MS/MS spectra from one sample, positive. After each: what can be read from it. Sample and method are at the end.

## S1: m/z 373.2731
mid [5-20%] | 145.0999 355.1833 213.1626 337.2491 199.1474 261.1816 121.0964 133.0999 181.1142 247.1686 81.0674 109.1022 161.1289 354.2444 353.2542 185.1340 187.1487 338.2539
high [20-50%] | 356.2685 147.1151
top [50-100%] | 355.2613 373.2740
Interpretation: Ion formula C24H37O3+; adduct and structure open. Likely class: Steroids and steroid derivatives. Confidence 1.00. RT = 4.4 min.
Peak formulas, by exact mass: 133.0999: C10H13+; 145.0999: C11H13+; 147.1151: C11H15+; 199.1474: C15H19+; 213.1626: C16H21+; 247.1686: C16H23O2+; 355.2613: C24H35O2+ (H2O lost); 356.2685: C24H36O2+•; 373.2740: precursor

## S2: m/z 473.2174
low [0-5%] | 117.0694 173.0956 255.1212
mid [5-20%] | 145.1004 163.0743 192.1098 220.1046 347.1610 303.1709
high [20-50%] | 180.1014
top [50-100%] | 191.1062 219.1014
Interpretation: Ion formula C26H33O8+; adduct and structure open. Confidence 0.98. RT = 3.5 min.
Peak formulas, by exact mass: 117.0694: C9H9+; 145.1004: C11H13+; 163.0743: C10H11O2+; 173.0956: C12H13O+; 191.1062: C12H15O2+; 219.1014: C13H15O3+; 347.1610: C23H23O3+

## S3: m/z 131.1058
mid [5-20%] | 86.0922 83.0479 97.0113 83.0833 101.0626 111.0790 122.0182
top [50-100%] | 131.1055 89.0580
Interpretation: Unassigned. RT = 3.9 min

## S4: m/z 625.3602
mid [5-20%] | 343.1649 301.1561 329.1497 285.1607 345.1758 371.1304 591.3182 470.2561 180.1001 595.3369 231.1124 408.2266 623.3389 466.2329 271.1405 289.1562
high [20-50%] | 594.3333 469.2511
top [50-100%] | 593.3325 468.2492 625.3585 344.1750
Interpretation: Likely formula C34H48N4O7 ([M+H]+, ion C34H49N4O7+). Likely class: Tetrapyrroles and derivatives. Confidence 0.91. RT = 3.6 min.
Peak formulas, by exact mass: 180.1001: C10H14NO2+; 231.1124: C13H15N2O2+; 289.1562: C21H21O+; 329.1497: C21H19N3O+•; 343.1649: C22H21N3O+•; 408.2266: C24H30N3O3+; 468.2492: C31H34NO3+; 593.3325: C33H45N4O6+ (CH4O lost); 625.3585: precursor

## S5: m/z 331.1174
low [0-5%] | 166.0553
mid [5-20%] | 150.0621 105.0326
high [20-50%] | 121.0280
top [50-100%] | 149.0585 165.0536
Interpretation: Likely formula C18H18O6 ([M+H]+, ion C18H19O6+). Likely class: Benzene and substituted derivatives. Confidence 0.98. RT = 4.5 min.
Candidates for C18H18O6 [M+H]+, with the chance of each: O=C(OCCOCCOC(=O)c1ccc(O)cc1)c1ccccc1 (in silico) (17%); O=C(OCCOCCOC(=O)c1ccccc1O)c1ccccc1 (in silico) (6%); none of these (77%)
Peak formulas, by exact mass: 105.0326: C7H5O+; 121.0280: C7H5O2+; 149.0585: C9H9O2+; 165.0536: C9H9O3+

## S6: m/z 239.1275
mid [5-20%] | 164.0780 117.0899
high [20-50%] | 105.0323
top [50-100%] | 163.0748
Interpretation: Likely formula C13H18O4 ([M+H]+, ion C13H19O4+). Confidence 1.00. RT = 3.9 min.
Candidates for C13H18O4 [M+H]+, with the chance of each: 1-(2-hydroxypropoxy)propan-2-yl benzoate, CC(O)COCC(C)OC(=O)c1ccccc1 (30%); 3-(3-hydroxypropoxy)propyl benzoate, O=C(OCCCOCCCO)c1ccccc1 (12%); 2-(2-hydroxypropoxy)propyl benzoate, CC(O)COC(C)COC(=O)c1ccccc1 (6%); 1-(1-hydroxypropan-2-yloxy)propan-2-yl benzoate, CC(CO)OCC(C)OC(=O)c1ccccc1 (6%); 2-(1-hydroxypropan-2-yloxy)propyl benzoate, CC(CO)OC(C)COC(=O)c1ccccc1 (3%); none of these (43%)
Peak formulas, by exact mass: 105.0323: C7H5O+; 117.0899: C6H13O2+; 163.0748: C10H11O2+ (C3H8O2 lost)

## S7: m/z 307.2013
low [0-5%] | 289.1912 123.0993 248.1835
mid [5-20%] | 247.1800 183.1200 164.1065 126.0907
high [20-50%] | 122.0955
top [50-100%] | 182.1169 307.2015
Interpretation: Best ion formula, uncertain: C17H27N2O3+. Confidence 0.51. RT = 3.7 min.
Peak formulas, by exact mass: 122.0955: C8H12N+; 126.0907: C7H12NO+; 164.1065: C10H14NO+; 182.1169: C10H16NO2+; 247.1800: C15H23N2O+ (C2H4O2 lost); 307.2015: precursor

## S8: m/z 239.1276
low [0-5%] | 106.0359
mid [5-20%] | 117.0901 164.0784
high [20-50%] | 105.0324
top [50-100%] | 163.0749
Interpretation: Likely formula C13H18O4 ([M+H]+, ion C13H19O4+). Confidence 1.00. RT = 4.0 min.
Candidates for C13H18O4 [M+H]+, with the chance of each: 1-(2-hydroxypropoxy)propan-2-yl benzoate, CC(O)COCC(C)OC(=O)c1ccccc1 (30%); 3-(3-hydroxypropoxy)propyl benzoate, O=C(OCCCOCCCO)c1ccccc1 (12%); 2-(2-hydroxypropoxy)propyl benzoate, CC(O)COC(C)COC(=O)c1ccccc1 (6%); 1-(1-hydroxypropan-2-yloxy)propan-2-yl benzoate, CC(CO)OCC(C)OC(=O)c1ccccc1 (6%); 2-(1-hydroxypropan-2-yloxy)propyl benzoate, CC(CO)OC(C)COC(=O)c1ccccc1 (3%); none of these (43%)
Peak formulas, by exact mass: 105.0324: C7H5O+; 117.0901: C6H13O2+; 163.0749: C10H11O2+ (C3H8O2 lost)

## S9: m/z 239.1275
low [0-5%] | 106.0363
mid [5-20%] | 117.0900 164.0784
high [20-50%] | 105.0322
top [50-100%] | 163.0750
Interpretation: Likely formula C13H18O4 ([M+H]+, ion C13H19O4+). Confidence 1.00. RT = 4.0 min.
Candidates for C13H18O4 [M+H]+, with the chance of each: 1-(2-hydroxypropoxy)propan-2-yl benzoate, CC(O)COCC(C)OC(=O)c1ccccc1 (30%); 3-(3-hydroxypropoxy)propyl benzoate, O=C(OCCCOCCCO)c1ccccc1 (12%); 2-(2-hydroxypropoxy)propyl benzoate, CC(O)COC(C)COC(=O)c1ccccc1 (6%); 1-(1-hydroxypropan-2-yloxy)propan-2-yl benzoate, CC(CO)OCC(C)OC(=O)c1ccccc1 (6%); 2-(1-hydroxypropan-2-yloxy)propyl benzoate, CC(CO)OC(C)COC(=O)c1ccccc1 (3%); none of these (43%)
Peak formulas, by exact mass: 105.0322: C7H5O+; 117.0900: C6H13O2+; 163.0750: C10H11O2+ (C3H8O2 lost)

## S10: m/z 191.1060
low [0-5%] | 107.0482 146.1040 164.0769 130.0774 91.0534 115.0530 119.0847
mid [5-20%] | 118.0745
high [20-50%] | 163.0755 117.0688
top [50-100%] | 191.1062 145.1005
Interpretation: Ion formula C12H15O2+; adduct and structure open. May be an in-source fragment. Confidence 1.00. RT = 3.5 min.
Peak formulas, by exact mass: 91.0534: C7H7+; 107.0482: C7H7O+ (C5H8O lost); 115.0530: C9H7+ (C3H8O2 lost); 117.0688: C9H9+ (C3H6O2 lost); 119.0847: C9H11+ (C3H4O2 lost); 145.1005: C11H13+ (CH2O2 lost); 163.0755: C10H11O2+ (C2H4 lost); 191.1062: precursor

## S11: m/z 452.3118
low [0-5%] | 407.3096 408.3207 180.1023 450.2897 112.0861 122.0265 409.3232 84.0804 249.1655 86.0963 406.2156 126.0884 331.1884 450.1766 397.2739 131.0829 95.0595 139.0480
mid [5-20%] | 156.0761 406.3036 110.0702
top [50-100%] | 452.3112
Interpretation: Likely formula C24H41N3O5 ([M+H]+, ion C24H42N3O5+). Likely class: Carboxylic acids and derivatives. Confidence 0.91. RT = 3.7 min.
Candidates for C24H41N3O5 [M+H]+, with the chance of each: O=C(O)CCCCCCCCCCCCCCCCC(=O)NC(Cc1cnc[nH]1)C(=O)O (in silico) (12%); O=C(CCCCCCCC1OC1CCCCCCCCO)NC(Cc1cnc[nH]1)C(=O)O (in silico) (4%); none of these (84%)
Peak formulas, by exact mass: 84.0804: C5H10N+; 86.0963: C5H12N+; 95.0595: C5H7N2+; 110.0702: C5H8N3+; 112.0861: C5H10N3+; 156.0761: C6H10N3O2+; 406.3036: C23H40N3O3+ (CH2O2 lost); 408.3207: C23H42N3O3+ (CO2 lost); 452.3112: precursor

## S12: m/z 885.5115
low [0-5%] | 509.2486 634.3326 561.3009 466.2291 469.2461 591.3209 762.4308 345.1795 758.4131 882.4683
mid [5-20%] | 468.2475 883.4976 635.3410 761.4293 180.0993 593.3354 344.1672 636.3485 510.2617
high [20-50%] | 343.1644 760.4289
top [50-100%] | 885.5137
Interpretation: Unassigned. RT = 4.0 min

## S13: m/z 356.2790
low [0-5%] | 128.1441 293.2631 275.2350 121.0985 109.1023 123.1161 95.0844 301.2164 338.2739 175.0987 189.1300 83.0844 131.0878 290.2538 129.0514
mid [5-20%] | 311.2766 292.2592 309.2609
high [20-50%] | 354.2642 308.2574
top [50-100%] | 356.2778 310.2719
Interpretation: Ion formula C20H38NO4+; adduct and structure open. Confidence 0.97. RT = 4.3 min.
Peak formulas, by exact mass: 83.0844: C6H11+; 95.0844: C7H11+; 123.1161: C9H15+; 275.2350: C19H31O+ (CH7NO3 lost); 308.2574: C19H34NO2+ (CH4O2 lost); 310.2719: C19H36NO2+ (CH2O2 lost); 356.2778: precursor

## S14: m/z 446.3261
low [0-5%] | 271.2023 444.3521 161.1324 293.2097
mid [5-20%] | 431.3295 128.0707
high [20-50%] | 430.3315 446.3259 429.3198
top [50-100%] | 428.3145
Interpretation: Ion formula C27H44NO4+; adduct and structure open. Confidence 0.99. RT = 3.6 min.
Peak formulas, by exact mass: 128.0707: C6H10NO2+; 161.1324: C12H17+; 293.2097: C18H29O3+; 428.3145: C27H42NO3+ (H2O lost); 446.3259: precursor

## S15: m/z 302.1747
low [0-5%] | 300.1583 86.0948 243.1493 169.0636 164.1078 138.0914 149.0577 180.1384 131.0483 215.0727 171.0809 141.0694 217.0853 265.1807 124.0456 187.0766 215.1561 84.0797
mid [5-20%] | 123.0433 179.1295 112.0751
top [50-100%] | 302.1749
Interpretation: Likely formula C18H23NO3 ([M+H]+, ion C18H24NO3+). Confidence 0.97. RT = 4.1 min.
Candidates for C18H23NO3 [M+H]+, with the chance of each: O=C(C=CC=CCCc1ccc(O)c(O)c1)N1CCCCC1 (in silico) (13%); none of these (87%)
Peak formulas, by exact mass: 84.0797: C5H10N+; 112.0751: C6H10NO+; 123.0433: C7H7O2+; 131.0483: C9H7O+; 138.0914: C8H12NO+; 141.0694: C11H9+; 169.0636: C12H9O+; 179.1295: C11H17NO+•; 217.0853: C13H13O3+ (C5H11N lost); 302.1749: precursor

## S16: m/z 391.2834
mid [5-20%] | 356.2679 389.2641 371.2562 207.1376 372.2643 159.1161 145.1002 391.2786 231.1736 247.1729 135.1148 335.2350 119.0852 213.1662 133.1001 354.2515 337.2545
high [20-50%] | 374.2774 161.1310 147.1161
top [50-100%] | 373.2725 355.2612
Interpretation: Ion formula C24H39O4+; adduct and structure open. Confidence 1.00. RT = 4.5 min.
Peak formulas, by exact mass: 119.0852: C9H11+; 133.1001: C10H13+; 145.1002: C11H13+; 147.1161: C11H15+; 159.1161: C12H15+; 161.1310: C12H17+; 207.1376: C13H19O2+; 231.1736: C16H23O+; 355.2612: C24H35O2+ (2 H2O lost); 356.2679: C24H36O2+•; 372.2643: C24H36O3+•; 373.2725: C24H37O3+ (H2O lost); 391.2786: precursor

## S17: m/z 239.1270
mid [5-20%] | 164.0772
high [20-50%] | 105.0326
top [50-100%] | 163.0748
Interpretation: Likely formula C13H18O4 ([M+H]+, ion C13H19O4+). Confidence 1.00. RT = 3.8 min.
Candidates for C13H18O4 [M+H]+, with the chance of each: 1-(2-hydroxypropoxy)propan-2-yl benzoate, CC(O)COCC(C)OC(=O)c1ccccc1 (30%); 3-(3-hydroxypropoxy)propyl benzoate, O=C(OCCCOCCCO)c1ccccc1 (12%); 2-(2-hydroxypropoxy)propyl benzoate, CC(O)COC(C)COC(=O)c1ccccc1 (6%); 1-(1-hydroxypropan-2-yloxy)propan-2-yl benzoate, CC(CO)OCC(C)OC(=O)c1ccccc1 (6%); 2-(1-hydroxypropan-2-yloxy)propyl benzoate, CC(CO)OC(C)COC(=O)c1ccccc1 (3%); none of these (43%)
Peak formulas, by exact mass: 105.0326: C7H5O+; 163.0748: C10H11O2+ (C3H8O2 lost)

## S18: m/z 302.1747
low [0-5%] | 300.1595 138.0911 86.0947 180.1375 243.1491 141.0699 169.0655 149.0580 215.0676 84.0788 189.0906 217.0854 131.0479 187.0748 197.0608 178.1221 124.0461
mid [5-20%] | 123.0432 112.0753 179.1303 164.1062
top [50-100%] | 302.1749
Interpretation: Likely formula C18H23NO3 ([M+H]+, ion C18H24NO3+). Confidence 0.93. RT = 4.1 min.
Candidates for C18H23NO3 [M+H]+, with the chance of each: O=C(C=CC=CCCc1ccc(O)c(O)c1)N1CCCCC1 (in silico) (20%); none of these (80%)
Peak formulas, by exact mass: 112.0753: C6H10NO+; 123.0432: C7H7O2+; 131.0479: C9H7O+; 138.0911: C8H12NO+; 141.0699: C11H9+; 149.0580: C9H9O2+; 164.1062: C10H14NO+; 178.1221: C11H16NO+; 179.1303: C11H17NO+•; 180.1375: C11H18NO+; 187.0748: C12H11O2+; 189.0906: C12H13O2+; 217.0854: C13H13O3+ (C5H11N lost); 302.1749: precursor

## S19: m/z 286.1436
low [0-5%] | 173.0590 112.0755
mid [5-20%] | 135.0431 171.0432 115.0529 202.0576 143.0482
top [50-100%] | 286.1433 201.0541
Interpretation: [M+H]+ of Piperine (C17H19NO3); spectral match. O=C(C=CC=Cc1ccc2c(c1)OCO2)N1CCCCC1. RT = 4.8 min.
Peak formulas, by exact mass: 112.0755: C6H10NO+ (piece *C(=O)N1CCCCC1); 115.0529: C9H7+; 135.0431: C8H7O2+; 143.0482: C10H7O+; 171.0432: C11H7O2+; 173.0590: C11H9O2+ (piece *C=CC=Cc1ccc2c(c1)OCO2); 201.0541: C12H9O3+ (piece *C(=O)C=CC=Cc1ccc2c(c1)OCO2); 286.1433: precursor

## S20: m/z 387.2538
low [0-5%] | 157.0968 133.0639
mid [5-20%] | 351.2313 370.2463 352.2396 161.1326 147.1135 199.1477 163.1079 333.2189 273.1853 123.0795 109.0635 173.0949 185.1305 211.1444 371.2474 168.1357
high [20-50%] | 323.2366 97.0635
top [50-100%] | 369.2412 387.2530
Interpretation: Likely formula C24H34O4 ([M+H]+, ion C24H35O4+). Likely class: Steroids and steroid derivatives. Confidence 0.94. RT = 4.6 min.
Candidates for C24H34O4 [M+H]+, with the chance of each: 3,12-Dioxochol-4-en-24-oic Acid, CC(CCC(=O)O)C1CCC2C3CCC4=CC(=O)CCC4(C)C3CC(=O)C12C (40%); CC12CCC(=O)C=C1CCC1C2CCC2(C)C1C1CCC1C2(O)CCC(=O)O (3%); none of these (57%)
Peak formulas, by exact mass: 97.0635: C6H9O+; 109.0635: C7H9O+; 123.0795: C8H11O+; 133.0639: C9H9O+; 161.1326: C12H17+; 173.0949: C12H13O+; 185.1305: C14H17+; 199.1477: C15H19+; 333.2189: C24H29O+ (3 H2O lost); 351.2313: C24H31O2+ (2 H2O lost); 369.2412: C24H33O3+ (H2O lost); 387.2530: precursor

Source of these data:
Source: Homo sapiens
MS platform: maXis
Preparation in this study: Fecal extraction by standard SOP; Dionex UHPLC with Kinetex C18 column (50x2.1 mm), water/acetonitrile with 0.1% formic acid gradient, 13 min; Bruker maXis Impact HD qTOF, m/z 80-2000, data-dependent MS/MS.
Material: feces
Dataset: Danone fermentation study
Tags: fecal, fermentation, fermented foods
Repository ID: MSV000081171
